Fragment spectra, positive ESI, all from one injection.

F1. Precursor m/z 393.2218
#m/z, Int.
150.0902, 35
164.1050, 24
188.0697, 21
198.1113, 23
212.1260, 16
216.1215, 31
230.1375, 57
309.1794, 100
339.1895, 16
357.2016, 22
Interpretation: Likely formula C17H32N2O8 ([M+H]+, ion C17H33N2O8+). Likely class: Carboxylic acids and derivatives. Confidence 0.94. RT 1.1 min.

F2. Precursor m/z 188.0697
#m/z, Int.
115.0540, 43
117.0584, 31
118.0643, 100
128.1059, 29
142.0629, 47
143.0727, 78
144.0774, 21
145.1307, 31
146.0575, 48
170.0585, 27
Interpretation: Ion formula C11H10NO2+; adduct and structure open. Confidence 0.95. RT 0.9 min.

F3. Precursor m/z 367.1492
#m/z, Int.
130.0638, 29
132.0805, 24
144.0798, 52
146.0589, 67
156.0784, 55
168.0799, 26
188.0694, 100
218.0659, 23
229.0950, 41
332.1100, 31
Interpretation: [M+H]+ of C17H22N2O7. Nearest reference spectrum 1-beta-D-Glucopyranosyl-L-tryptophan, C1(O)C(O)C(CO)OC(n2cc(CC(N)C(=O)O)c3ccccc32)C1O; the fit is partial, so an isomer is as likely. Belongs to Nucleosides, nucleotides, and analogues / Nucleoside and nucleotide analogues. RT 0.8 min.

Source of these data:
Listed for the study as a whole: Homo sapiens, Rattus norvegicus
Acquired on: maXis
Preparation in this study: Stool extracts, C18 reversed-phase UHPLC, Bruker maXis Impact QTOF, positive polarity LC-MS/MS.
Material: stool
Method: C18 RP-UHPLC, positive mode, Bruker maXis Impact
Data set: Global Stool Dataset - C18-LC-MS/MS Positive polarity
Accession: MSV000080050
